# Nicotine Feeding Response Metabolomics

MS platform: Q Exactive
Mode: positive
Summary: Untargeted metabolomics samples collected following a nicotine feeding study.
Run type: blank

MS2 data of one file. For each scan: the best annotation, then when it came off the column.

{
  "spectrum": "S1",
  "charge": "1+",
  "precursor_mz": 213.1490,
  "ms2": [[69.070,19,"C5H9+"],[73.040,77],[83.086,29,"C6H11+"],[95.086,31,"C7H11+"],[97.065,20,"C6H9O+"],[97.101,25,"C7H13+"],[109.101,42,"C8H13+"],[111.081,22,"C7H11O+"],[119.086,29,"C9H11+ loss of C3H10O3"],[121.101,58,"C9H13+ loss of C3H8O3"],[137.097,100,"C9H13O+ loss of C3H8O2"],[149.133,42,"C11H17+ loss of CH2O2 + H2O"],[177.128,46,"C12H17O+ loss of 2 H2O"],[195.138,62,"C12H19O2+ loss of H2O"]]
}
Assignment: Likely formula C12H20O3 ([M+H]+, ion C12H21O3+). Confidence 0.96. Retention 4.7 min.

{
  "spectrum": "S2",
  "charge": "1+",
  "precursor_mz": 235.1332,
  "ms2": [[57.070,100,"C4H9+"],[80.948,6],[90.977,9],[98.919,4],[151.076,4,"C9H11O2+ loss of C5H8O"],[152.947,5],[154.967,4],[161.060,7,"C10H9O2+ loss of C4H10O"],[170.957,5],[172.978,18],[179.070,59,"C10H11O3+ loss of C4H8"],[180.074,7],[217.123,10,"C14H17O2+ loss of H2O"],[235.133,68,"precursor"]]
}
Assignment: Likely formula C14H18O3 ([M+H]+, ion C14H19O3+). Confidence 0.95. Retention 5.8 min.
Ranked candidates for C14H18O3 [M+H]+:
7-tert-butyl-5,8-dihydroxy-3,4-dihydro-2H-naphthalen-1-one, CC(C)(C)c1cc(O)c2c(c1O)C(=O)CCC2 0.09
1-(3-acetyl-5-tert-butyl-2-hydroxyphenyl)ethanone, CC(=O)c1cc(C(C)(C)C)cc(C(C)=O)c1O 0.04
CC(C)(C)c1cc(C(=O)O)c(O)c2c1CCC2 0.04
other 0.83

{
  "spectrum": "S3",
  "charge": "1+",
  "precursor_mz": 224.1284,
  "ms2": [[58.066,11,"C3H8N+"],[60.081,7,"C3H10N+"],[79.054,9,"C6H7+"],[93.070,30,"C7H9+"],[113.964,15],[121.065,19,"C8H9O+"],[137.964,5],[141.959,12],[155.975,13],[159.970,7],[165.055,40,"C9H9O3+ loss of C3H9N"],[177.956,8],[200.973,8],[224.128,100,"precursor"]]
}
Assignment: Composition C12H18NO3+; not identified further. Confidence 1.00. Retention 1.9 min.

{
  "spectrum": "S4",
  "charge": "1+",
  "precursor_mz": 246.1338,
  "ms2": [[64.978,10],[81.070,11,"C6H9+"],[90.977,7],[109.065,82,"C7H9O+"],[110.068,7],[111.044,6,"C6H7O2+"],[123.081,19,"C8H11O+"],[124.087,37],[141.091,8,"C8H13O2+"],[169.086,100,"C9H13O3+ loss of C2H7NO2"],[170.090,13],[193.123,9],[211.133,7],[229.107,10,"C11H17O5+ loss of NH3"]]
}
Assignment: Likely formula C11H16O5 ([M+NH4]+, ion C11H20NO5+). Confidence 0.99. Retention 4.1 min.

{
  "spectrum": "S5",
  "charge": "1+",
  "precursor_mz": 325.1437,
  "ms2": [[80.948,6],[83.086,3],[90.977,5],[91.891,3],[165.071,6,"C13H9+"],[178.078,2],[179.086,100,"C14H11+"],[180.089,16],[205.065,20,"C15H9O+"],[206.069,5],[207.117,35,"C16H15+"],[208.121,7],[251.107,7,"C17H15O2+ loss of C3H6O2"],[252.110,2]]
}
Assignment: Likely formula C20H20O4 ([M+H]+, ion C20H21O4+). Confidence 0.97. Retention 6.5 min.
Ranked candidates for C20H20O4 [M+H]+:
ethyl 9-(2-ethoxy-2-oxoethyl)fluorene-9-carboxylate, CCOC(=O)CC1(C(=O)OCC)c2ccccc2-c2ccccc21 0.30
CCOC(=O)C1(C(=O)OCC)Cc2ccccc2-c2ccccc21 (in silico) 0.08
diethyl 2-(9H-fluoren-9-yl)propanedioate, CCOC(=O)C(C(=O)OCC)C1c2ccccc2-c2ccccc21 0.07
other 0.55

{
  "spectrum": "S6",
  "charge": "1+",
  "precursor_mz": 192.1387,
  "ms2": [[58.066,7,"C3H8N+"],[100.024,5],[100.076,6,"C5H10NO+ loss of C7H8"],[110.009,12],[119.049,100,"C8H7O+ loss of C4H11N"],[120.053,8],[128.020,61],[129.020,7],[130.017,6],[133.065,7,"C9H9O+ loss of C3H9N"],[135.044,10],[146.030,6],[151.035,12],[192.139,87,"precursor"]]
}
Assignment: Composition C12H18NO+; not identified further. Confidence 0.91. Retention 5.1 min.

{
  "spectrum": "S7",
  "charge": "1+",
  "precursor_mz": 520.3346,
  "ms2": [[87.044,6,"C4H7O2+"],[89.060,100,"C4H9O2+ from *CCOCCO"],[98.925,6],[109.856,7],[119.873,8],[124.835,6],[133.086,61,"C6H13O3+ from *CCOCCOCCO"],[134.089,7],[138.068,7],[177.113,12,"C8H17O4+ from *CCOCCOCCOCCO"],[184.044,6,"C4H10NO7+"],[288.928,7],[472.182,6],[498.607,8]]
}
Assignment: C22H46O12, seen as [M+NH4]+; assigned to undecaethylene glycol, OCCOCCOCCOCCOCCOCCOCCOCCOCCOCCOCCO. Likely class: Organooxygen compounds. Confidence 0.92. Retention 3.4 min.
Ranked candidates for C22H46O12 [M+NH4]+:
undecaethylene glycol, OCCOCCOCCOCCOCCOCCOCCOCCOCCOCCOCCO 0.92
other 0.08

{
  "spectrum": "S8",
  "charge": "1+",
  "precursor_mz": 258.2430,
  "ms2": [[57.070,11,"C4H9+"],[58.066,3],[62.060,11,"C2H8NO+"],[71.086,6,"C5H11+"],[72.045,10,"C3H6NO+"],[80.948,7],[90.055,3],[91.891,3],[212.238,11,"C14H30N+ loss of CH2O2"],[230.248,86,"C14H32NO+ loss of CO"],[231.252,13],[240.232,29,"C15H30NO+ loss of H2O"],[241.236,5],[258.243,100,"precursor"]]
}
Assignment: Likely formula C15H31NO2 ([M+H]+, ion C15H32NO2+). Confidence 0.91. Retention 6.4 min.

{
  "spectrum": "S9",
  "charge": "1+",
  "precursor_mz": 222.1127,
  "ms2": [[58.066,40,"C3H8N+"],[91.054,16,"C7H7+"],[113.964,13],[119.049,46,"C8H7O+"],[121.065,6,"C8H9O+"],[135.044,11,"C8H7O2+ loss of C4H9NO"],[141.959,9],[155.975,13],[159.969,8],[163.039,10,"C9H7O3+ loss of C3H9N"],[165.055,7,"C9H9O3+ loss of C3H7N"],[178.123,43,"C11H16NO+ loss of CO2"],[200.973,9],[222.113,100,"precursor"]]
}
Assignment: Composition C12H16NO3+; not identified further. Confidence 1.00. Retention 0.3 min.
Ranked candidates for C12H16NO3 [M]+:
C[N+](C)(C)CC(=O)c1ccc(C(=O)O)cc1 (in silico) 0.09
C[N+](C)(C)C(C(=O)O)C(=O)c1ccccc1 (in silico) 0.07
other 0.84

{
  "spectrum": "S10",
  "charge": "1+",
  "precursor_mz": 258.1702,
  "ms2": [[95.086,9,"C7H11+"],[109.065,10,"C7H9O+"],[111.081,65,"C7H11O+"],[113.060,100,"C6H9O2+"],[121.101,9,"C9H13+"],[123.081,9,"C8H11O+"],[169.086,11,"C9H13O3+ loss of C4H11NO"],[177.128,17,"C12H17O+ loss of CH7NO3"],[195.139,16,"C12H19O2+ loss of CH5NO2"],[205.122,9,"C13H17O2+ loss of 2 H2O + NH3"],[223.133,35,"C13H19O3+ loss of H2O + NH3"],[224.136,10],[241.144,39,"C13H21O4+ loss of NH3"],[242.147,8]]
}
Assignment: Likely formula C13H20O4 ([M+NH4]+, ion C13H24NO4+). Confidence 0.97. Retention 4.6 min.

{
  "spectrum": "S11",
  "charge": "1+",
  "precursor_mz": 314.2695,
  "ms2": [[64.978,15],[69.070,18,"C5H9+"],[83.086,14,"C6H11+"],[90.977,29],[95.086,19,"C7H11+"],[109.101,67,"C8H13+"],[121.101,14,"C9H13+"],[123.117,17,"C9H15+"],[149.133,29,"C11H17+"],[150.136,12],[261.221,25,"C18H29O+ loss of 2 H2O + NH3"],[279.232,100,"C18H31O2+ loss of H2O + NH3"],[280.236,18],[297.242,42,"C18H33O3+ loss of NH3"]]
}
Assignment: Likely formula C18H32O3 ([M+NH4]+, ion C18H36NO3+). Confidence 0.95. Retention 6.5 min.

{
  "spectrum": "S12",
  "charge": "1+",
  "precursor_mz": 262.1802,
  "ms2": [[57.070,6,"C4H9+"],[58.066,24,"C3H8N+"],[80.948,5],[90.977,16],[95.086,2,"C7H11+"],[99.081,2,"C6H11O+"],[121.101,3,"C9H13+"],[123.044,2,"C7H7O2+"],[139.113,2,"C9H15O+"],[169.086,2],[189.091,5,"C12H13O2+ loss of C4H11N"],[227.128,2],[245.154,2,"C16H21O2+ loss of NH3"],[262.180,100,"precursor"]]
}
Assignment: Composition C16H24NO2+; not identified further. Confidence 0.99. Retention 3.9 min.

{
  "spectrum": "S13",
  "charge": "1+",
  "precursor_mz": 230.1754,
  "ms2": [[107.086,6,"C8H11+"],[109.101,6,"C8H13+"],[111.081,9,"C7H11O+"],[119.086,8,"C9H11+"],[121.101,33,"C9H13+"],[135.117,5,"C10H15+ loss of C2H9NO3"],[137.096,34,"C9H13O+ loss of C3H11NO2"],[149.133,23,"C11H17+ loss of CH7NO3"],[157.050,6],[177.128,40,"C12H17O+ loss of 2 H2O + NH3"],[178.131,6],[195.139,100,"C12H19O2+ loss of H2O + NH3"],[196.142,14],[213.149,13,"C12H21O3+ loss of NH3"]]
}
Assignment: Likely formula C12H20O3 ([M+NH4]+, ion C12H24NO3+). Likely class: Lactones. Confidence 0.95. Retention 4.7 min.

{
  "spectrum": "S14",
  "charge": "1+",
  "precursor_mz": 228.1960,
  "ms2": [[55.055,17,"C4H7+"],[67.055,28,"C5H7+"],[69.070,22,"C5H9+"],[81.070,42,"C6H9+"],[83.086,41,"C6H11+"],[93.070,15,"C7H9+"],[95.086,100,"C7H11+"],[97.101,31,"C7H13+"],[109.101,67,"C8H13+"],[119.086,19,"C9H11+"],[133.101,25,"C10H13+ loss of C3H13NO2"],[151.148,13,"C11H19+ loss of C2H7NO2"],[175.148,73,"C13H19+ loss of 2 H2O + NH3"],[193.159,29,"C13H21O+ loss of H2O + NH3"]]
}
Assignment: Composition C13H26NO2+; not identified further. Likely class: Fatty Acyls. Confidence 1.00. Retention 5.2 min.

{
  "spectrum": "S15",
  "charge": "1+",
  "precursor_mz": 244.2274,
  "ms2": [[69.070,34,"C5H9+"],[81.070,17,"C6H9+"],[83.086,16,"C6H11+"],[95.086,54,"C7H11+"],[107.086,15,"C8H11+"],[107.967,19],[109.101,47,"C8H13+"],[121.101,42,"C9H13+"],[123.117,33,"C9H15+"],[135.117,33],[149.133,43,"C11H17+ loss of C3H13NO2"],[151.148,62,"C11H19+ loss of C3H11NO2"],[191.180,100,"C14H23+ loss of 2 H2O + NH3"],[227.201,73,"C14H27O2+ loss of NH3"]]
}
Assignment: Likely formula C14H26O2 ([M+NH4]+, ion C14H30NO2+). Confidence 0.98. Retention 6.0 min.

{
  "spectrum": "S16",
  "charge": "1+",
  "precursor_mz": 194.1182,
  "ms2": [[58.066,12,"C3H8N+"],[82.933,4],[89.060,10],[126.972,5],[130.017,5],[133.086,4],[135.044,52,"C8H7O2+ loss of C3H9N"],[141.971,11],[142.979,10],[149.962,9],[170.973,23],[172.978,8],[176.972,4],[194.118,100,"precursor"]]
}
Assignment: Composition C11H16NO2+; not identified further. Confidence 0.99. Retention 1.8 min.
Ranked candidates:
4-[2-(methylamino)propyl]benzoic acid, CNC(C)Cc1ccc(C(=O)O)cc1 as [M+H]+ 0.06
3,4-Methylenedioxy-N-methylamphetamine (MDMA), CNC(C)Cc1ccc2c(c1)OCO2 as [M+H]+ 0.06
(4-carboxyphenyl)methyl-trimethylazanium, C[N+](C)(C)Cc1ccc(C(=O)O)cc1 as [M]+ 0.05
other 0.83

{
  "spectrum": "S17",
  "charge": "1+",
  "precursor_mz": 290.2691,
  "ms2": [[56.050,5,"C3H6N+"],[57.070,3,"C4H9+"],[58.066,4,"C3H8N+"],[71.086,2,"C5H11+"],[74.060,6,"C3H8NO+"],[86.060,1],[88.076,6,"C4H10NO+"],[90.977,1],[118.086,3,"C5H12NO2+"],[122.081,8,"C4H12NO3+"],[242.248,33,"C15H32NO+ loss of CH4O2"],[243.251,6],[272.258,2,"C16H34NO2+ loss of H2O"],[290.269,100,"precursor"]]
}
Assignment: Likely formula C16H35NO3 ([M+H]+, ion C16H36NO3+). Likely class: Organonitrogen compounds. Confidence 0.90. Retention 5.0 min.
Ranked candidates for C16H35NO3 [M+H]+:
N,N-bis(2-hydroxyethyl)dodecan-1-amine oxide, CCCCCCCCCCCC[N+]([O-])(CCO)CCO 0.49
other 0.51

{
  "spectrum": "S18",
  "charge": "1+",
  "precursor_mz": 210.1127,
  "ms2": [[60.081,24,"C3H10N+"],[80.948,24],[87.969,7],[93.070,9,"C7H9+"],[109.066,9,"C7H9O+"],[111.044,8,"C6H7O2+ loss of C5H9NO"],[123.081,10,"C8H11O+ loss of C3H5NO2"],[138.028,8],[146.030,12],[151.039,39,"C8H7O3+ loss of C3H9N"],[156.185,7],[166.086,6,"C9H12NO2+ loss of C2H4O"],[192.102,36,"C11H14NO2+ loss of H2O"],[210.113,100,"precursor"]]
}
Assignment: Composition C11H16NO3+; not identified further. Confidence 0.99. Retention 2.5 min.

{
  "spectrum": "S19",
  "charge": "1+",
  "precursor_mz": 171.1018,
  "ms2": [[55.055,22,"C4H7+"],[69.070,35,"C5H9+"],[71.050,48,"C4H7O+"],[83.086,43,"C6H11+ loss of C3H4O3"],[88.953,61],[93.070,41,"C7H9+ loss of C2H6O3"],[97.065,32,"C6H9O+ loss of C3H6O2"],[100.112,45],[107.086,47,"C8H11+ loss of CH2O2 + H2O"],[111.081,100,"C7H11O+ loss of C2H4O2"],[125.096,67,"C8H13O+ loss of CH2O2"],[130.967,59],[148.977,71],[153.091,21,"C9H13O2+ loss of H2O"]]
}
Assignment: Likely formula C9H14O3 ([M+H]+, ion C9H15O3+). Confidence 0.92. Retention 3.4 min.

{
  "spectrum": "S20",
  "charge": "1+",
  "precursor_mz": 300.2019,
  "ms2": [[53.980,3],[72.018,3],[87.044,4,"C4H7O2+"],[89.060,100,"C4H9O2+ from *CCOCCO"],[90.063,9],[106.846,3],[133.086,53,"C6H13O3+ from *CCOCCOCCO"],[156.952,4],[164.921,22],[177.113,7],[225.835,4],[239.149,5,"C10H23O6+ from *OCCOCCOCCOCCOCCO"],[283.175,27,"C12H27O7+ loss of NH3"],[284.179,4]]
}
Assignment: C12H26O7, seen as [M+NH4]+; assigned to Hexaethylene glycol, OCCOCCOCCOCCOCCOCCO. Likely class: Organooxygen compounds. Confidence 0.96. Retention 2.9 min.
Ranked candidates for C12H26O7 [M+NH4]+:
Hexaethylene glycol, OCCOCCOCCOCCOCCOCCO 0.96
other 0.04

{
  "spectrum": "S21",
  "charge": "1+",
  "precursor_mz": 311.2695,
  "ms2": [[73.040,20,"C2H5N2O+"],[81.070,21,"C6H9+"],[83.086,16,"C6H11+"],[90.977,46],[95.086,44,"C7H11+"],[97.101,18,"C7H13+"],[109.101,49,"C8H13+"],[123.117,46,"C9H15+"],[137.133,16,"C10H17+"],[197.165,24,"C11H21N2O+"],[221.227,71,"C16H29+ loss of C2H6N2O2"],[248.900,17],[281.259,44,"C17H33N2O+ loss of CH2O"],[311.269,100,"precursor"]]
}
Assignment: Composition C18H35N2O2+; not identified further. Confidence 0.96. Retention 5.9 min.

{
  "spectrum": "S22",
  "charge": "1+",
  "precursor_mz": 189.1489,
  "ms2": [[67.055,8,"C5H7+"],[69.070,7,"C5H9+"],[71.049,100,"C4H7O+"],[72.053,6],[79.054,7,"C6H7+"],[81.070,6,"C6H9+"],[85.065,21,"C5H9O+"],[93.070,16,"C7H9+ loss of C3H12O3"],[97.065,6,"C6H9O+ loss of C4H12O2"],[107.086,10,"C8H11+ loss of C2H10O3"],[109.101,8,"C8H13+ loss of C2H8O3"],[135.117,13,"C10H15+ loss of 3 H2O"],[153.128,7,"C10H17O+ loss of 2 H2O"],[171.138,42,"C10H19O2+ loss of H2O"]]
}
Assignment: Likely formula C10H20O3 ([M+H]+, ion C10H21O3+). Confidence 0.97. Retention 3.3 min.
Ranked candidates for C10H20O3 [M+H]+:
10-Hydroxydecanoic acid, O=C(O)CCCCCCCCCO 0.06
2,6-Dimethyl-7-octene-2,3,6-triol, C=CC(C)(O)CCC(O)C(C)(C)O 0.04
other 0.90

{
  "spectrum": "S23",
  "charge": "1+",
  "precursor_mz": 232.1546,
  "ms2": [[59.050,5,"C3H7O+"],[69.070,6,"C5H9+"],[95.086,17,"C7H11+"],[96.922,9],[97.065,100,"C6H9O+"],[98.068,7],[99.044,26,"C5H7O2+"],[101.060,13,"C5H9O2+"],[109.101,9,"C8H13+"],[115.076,4,"C6H11O2+"],[123.081,14,"C8H11O+"],[137.096,12,"C9H13O+ loss of C2H9NO3"],[164.921,15],[215.128,6,"C11H19O4+ loss of NH3"]]
}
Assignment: Likely formula C11H18O4 ([M+NH4]+, ion C11H22NO4+). Confidence 0.92. Retention 4.3 min.

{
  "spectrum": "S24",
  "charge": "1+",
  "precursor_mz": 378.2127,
  "ms2": [[55.055,49,"C4H7+"],[57.034,100,"C3H5O+"],[59.050,33,"C3H7O+"],[71.050,56,"C4H7O+"],[85.065,55,"C5H9O+"],[90.977,36],[97.065,92,"C6H9O+"],[99.044,69,"C5H7O2+"],[101.060,42,"C5H9O2+"],[113.060,38,"C6H9O2+"],[115.076,47,"C6H11O2+"],[123.081,45,"C8H11O+"],[141.091,47,"C8H13O2+"],[378.212,29,"precursor"]]
}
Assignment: Composition C17H32NO8+; not identified further. Confidence 0.91. Retention 6.1 min.
Ranked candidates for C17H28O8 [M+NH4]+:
C(OCC(COCC1CO1)(COCC1CO1)COCC1CO1)C1CO1 0.23
other 0.77

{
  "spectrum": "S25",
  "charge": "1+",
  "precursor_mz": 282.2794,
  "ms2": [[55.055,13,"C4H7+"],[57.070,12,"C4H9+"],[60.045,21,"C2H6NO+"],[69.070,43,"C5H9+"],[71.086,9,"C5H11+"],[80.948,7],[81.070,8,"C6H9+"],[83.086,36,"C6H11+"],[85.101,9,"C6H13+"],[90.977,9],[97.101,28,"C7H13+"],[111.117,14,"C8H15+"],[240.269,21,"C16H34N+ loss of C2H2O"],[282.279,100,"precursor"]]
}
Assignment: Composition C18H36NO+; not identified further. Confidence 1.00. Retention 5.7 min.
Ranked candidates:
N-[(E)-hexadec-2-enyl]acetamide, CCCCCCCCCCCCCC=CCNC(C)=O as [M+H]+ 0.38
N-[(2S,3R)-3-hydroxyhexadecan-2-yl]acetamide, CCCCCCCCCCCCCC(O)C(C)NC(C)=O as [M+H-H2O]+ 0.08
other 0.54

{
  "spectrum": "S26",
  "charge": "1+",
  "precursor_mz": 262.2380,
  "ms2": [[56.050,3,"C3H6N+"],[58.066,8,"C3H8N+"],[80.948,12],[85.101,3,"C6H13+"],[88.076,5,"C4H10NO+"],[90.977,27],[99.080,2,"C6H11O+"],[101.060,3,"C5H9O2+"],[118.086,3,"C5H12NO2+"],[122.081,5,"C4H12NO3+"],[214.217,28,"C13H28NO+ loss of CH4O2"],[215.220,2],[220.935,2],[262.238,100,"precursor"]]
}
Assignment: Composition C14H32NO3+; not identified further. Likely class: Organonitrogen compounds. Confidence 0.94. Retention 4.5 min.
Ranked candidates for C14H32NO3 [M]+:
CCCCCCCCCC[N+](O)(CCO)CCO (in silico) 0.15
other 0.85

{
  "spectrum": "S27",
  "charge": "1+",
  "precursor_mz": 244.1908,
  "ms2": [[81.070,11,"C6H9+"],[83.086,10,"C6H11+"],[95.086,9,"C7H11+"],[97.101,6,"C7H13+"],[107.086,8,"C8H11+"],[121.101,8,"C9H13+"],[163.148,17,"C12H19+ loss of CH7NO3"],[180.175,30,"C12H22N+ loss of CH2O2 + H2O"],[181.159,7,"C12H21O+ loss of CH5NO2"],[181.178,4],[198.186,6,"C12H24NO+ loss of CH2O2"],[208.170,12,"C13H22NO+ loss of 2 H2O"],[226.180,100,"C13H24NO2+ loss of H2O"],[227.184,15]]
}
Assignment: Likely formula C13H25NO3 ([M+H]+, ion C13H26NO3+). Confidence 0.93. Retention 4.8 min.

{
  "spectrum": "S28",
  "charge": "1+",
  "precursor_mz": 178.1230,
  "ms2": [[58.066,17,"C3H8N+"],[60.045,16,"C2H6NO+"],[88.022,7],[91.054,36,"C7H7+ loss of C4H9NO"],[115.979,5],[119.049,54,"C8H7O+ loss of C3H9N"],[120.053,5],[121.065,12,"C8H9O+ loss of C3H7N"],[131.975,18],[137.097,10,"C9H13O+ loss of C2H3N"],[149.985,7],[155.975,9],[162.091,7,"C10H12NO+ loss of CH4"],[178.123,100,"precursor"]]
}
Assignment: Composition C11H16NO+; not identified further. Confidence 1.00. Retention 1.0 min.
Ranked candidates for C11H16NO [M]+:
trimethyl(phenacyl)azanium, C[N+](C)(C)CC(=O)c1ccccc1 0.30
other 0.70

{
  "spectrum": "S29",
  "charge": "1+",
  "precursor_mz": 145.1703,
  "ms2": [[62.929,4],[72.081,4,"C4H10N+ loss of C4H11N"],[84.960,17],[85.963,5],[100.112,100,"C6H14N+ loss of C2H7N"],[101.116,7],[103.956,7],[118.035,4],[118.065,7],[118.968,5],[121.966,27],[122.019,16],[123.965,8],[128.020,8]]
}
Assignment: Likely formula C8H20N2 ([M+H]+, ion C8H21N2+). Likely class: Organonitrogen compounds. Confidence 0.91. Retention 0.4 min.
Ranked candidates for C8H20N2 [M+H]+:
N,N'-diethylbutane-1,4-diamine, CCNCCCCNCC 0.17
other 0.83
